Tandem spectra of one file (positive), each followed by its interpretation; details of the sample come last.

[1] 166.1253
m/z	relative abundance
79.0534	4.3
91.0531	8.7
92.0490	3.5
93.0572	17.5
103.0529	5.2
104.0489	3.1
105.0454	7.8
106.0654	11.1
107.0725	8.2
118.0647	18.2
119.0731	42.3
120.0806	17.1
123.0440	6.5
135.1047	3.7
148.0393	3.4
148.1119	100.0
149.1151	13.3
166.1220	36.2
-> Ion formula C10H16NO+; adduct and structure open. Likely class: Pyridines and derivatives. RT = 1.1 min

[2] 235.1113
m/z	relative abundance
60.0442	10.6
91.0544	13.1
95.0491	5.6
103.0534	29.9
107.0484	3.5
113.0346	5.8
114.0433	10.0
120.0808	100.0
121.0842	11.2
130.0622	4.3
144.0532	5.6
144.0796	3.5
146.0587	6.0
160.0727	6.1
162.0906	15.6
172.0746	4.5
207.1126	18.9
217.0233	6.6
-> Likely formula C12H14N2O3 ([M+H]+, ion C12H15N2O3+). Likely class: Carboxylic acids and derivatives. RT = 1.3 min.
Chance of each structure for C12H14N2O3 [M+H]+: CYCLO(-PHE-SER), O=C1NC(Cc2ccccc2)C(=O)NC1CO 43% | 6-benzyl-3-hydroxy-3-methylpiperazine-2,5-dione, CC1(O)NC(=O)C(Cc2ccccc2)NC1=O 6% | NC(CO)C1=NC(Cc2ccccc2)C(=O)O1 (in silico) 3% | other 48%

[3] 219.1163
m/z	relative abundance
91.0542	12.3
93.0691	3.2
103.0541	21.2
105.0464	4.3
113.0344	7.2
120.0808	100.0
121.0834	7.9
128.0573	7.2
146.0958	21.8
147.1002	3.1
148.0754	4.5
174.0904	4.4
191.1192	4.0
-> Likely formula C12H14N2O2 ([M+H]+, ion C12H15N2O2+). Likely class: Carboxylic acids and derivatives. RT = 1.9 min.
Chance of each structure for C12H14N2O2 [M+H]+: Cyclo(L-Phe-Ala), CC1NC(=O)C(Cc2ccccc2)NC1=O 45% | other 55%

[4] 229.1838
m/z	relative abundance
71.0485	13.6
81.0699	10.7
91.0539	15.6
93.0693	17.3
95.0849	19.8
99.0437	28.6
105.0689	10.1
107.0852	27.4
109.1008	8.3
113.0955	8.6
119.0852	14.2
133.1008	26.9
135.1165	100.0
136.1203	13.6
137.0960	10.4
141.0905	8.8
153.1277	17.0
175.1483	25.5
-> Likely formula C13H24O3 ([M+H]+, ion C13H25O3+). RT = 2.0 min

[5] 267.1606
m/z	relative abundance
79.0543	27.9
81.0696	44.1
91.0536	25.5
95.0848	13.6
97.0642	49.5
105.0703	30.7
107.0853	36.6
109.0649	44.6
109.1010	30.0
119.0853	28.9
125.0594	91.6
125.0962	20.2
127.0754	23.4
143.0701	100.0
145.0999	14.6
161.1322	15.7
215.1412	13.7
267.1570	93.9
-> Ion formula C15H23O4+; adduct and structure open. RT = 2.7 min

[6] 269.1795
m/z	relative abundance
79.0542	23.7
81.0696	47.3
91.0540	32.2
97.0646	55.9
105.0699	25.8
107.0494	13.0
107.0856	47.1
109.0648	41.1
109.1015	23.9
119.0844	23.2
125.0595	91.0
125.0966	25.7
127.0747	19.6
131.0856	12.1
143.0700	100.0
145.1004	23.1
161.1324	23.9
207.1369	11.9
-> Ion formula C15H25O4+; adduct and structure open. RT = 2.7 min

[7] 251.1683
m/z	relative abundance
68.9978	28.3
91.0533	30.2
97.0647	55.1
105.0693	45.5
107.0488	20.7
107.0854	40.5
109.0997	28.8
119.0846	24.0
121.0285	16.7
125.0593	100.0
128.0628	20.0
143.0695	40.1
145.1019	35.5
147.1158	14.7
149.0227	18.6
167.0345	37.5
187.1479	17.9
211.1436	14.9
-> Ion formula C15H23O3+; adduct and structure open. RT = 2.7 min

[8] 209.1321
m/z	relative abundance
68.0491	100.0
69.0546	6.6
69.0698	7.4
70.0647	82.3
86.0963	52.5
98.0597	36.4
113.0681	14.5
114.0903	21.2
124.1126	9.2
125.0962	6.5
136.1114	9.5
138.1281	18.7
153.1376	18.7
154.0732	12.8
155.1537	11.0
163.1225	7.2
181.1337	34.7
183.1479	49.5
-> Ion formula C11H17N2O2+; adduct and structure open. RT = 2.7 min

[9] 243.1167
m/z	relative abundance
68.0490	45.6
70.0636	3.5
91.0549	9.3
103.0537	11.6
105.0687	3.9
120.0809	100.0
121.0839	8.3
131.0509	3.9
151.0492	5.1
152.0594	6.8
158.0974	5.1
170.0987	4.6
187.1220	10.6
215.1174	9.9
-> Likely formula C14H14N2O2 ([M+H]+, ion C14H15N2O2+). Likely class: Carboxylic acids and derivatives. RT = 2.1 min

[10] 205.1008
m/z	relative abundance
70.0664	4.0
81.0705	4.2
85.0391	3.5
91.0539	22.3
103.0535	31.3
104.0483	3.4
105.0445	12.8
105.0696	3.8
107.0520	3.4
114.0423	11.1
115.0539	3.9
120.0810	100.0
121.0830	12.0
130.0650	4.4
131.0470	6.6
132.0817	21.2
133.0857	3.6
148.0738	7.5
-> Likely formula C11H12N2O2 ([M+H]+, ion C11H13N2O2+). Likely class: Carboxylic acids and derivatives. RT = 1.5 min.
Chance of each structure for C11H12N2O2 [M+H]+: O=C1CNC(=O)C(Cc2ccccc2)N1 30% | 2-(aminomethyl)-4-benzyl-4H-1,3-oxazol-5-one, NCC1=NC(Cc2ccccc2)C(=O)O1 7% | NC1=NC(Cc2ccccc2)C(=O)OC1 (in silico) 4% | other 59%

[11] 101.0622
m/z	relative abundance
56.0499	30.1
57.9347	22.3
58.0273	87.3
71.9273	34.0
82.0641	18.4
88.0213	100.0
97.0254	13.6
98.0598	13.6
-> No annotation. RT = 2.3 min

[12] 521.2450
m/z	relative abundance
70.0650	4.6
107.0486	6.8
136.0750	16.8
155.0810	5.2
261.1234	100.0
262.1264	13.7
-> Ion formula C28H33N4O6+; adduct and structure open. Likely class: Carboxylic acids and derivatives. RT = 1.4 min

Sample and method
Source: Stachybotrys
MS platform: Xevo G2 Q-Tof
Study design: Saprobic Stachybotrys fungi isolated from semi-arid regions of Brazil were cultured with different additives, likely to induce spirolactam/spirolactone metabolites. Each treatment has a matching blank (medium) sample.
Title: Stachybotrys at
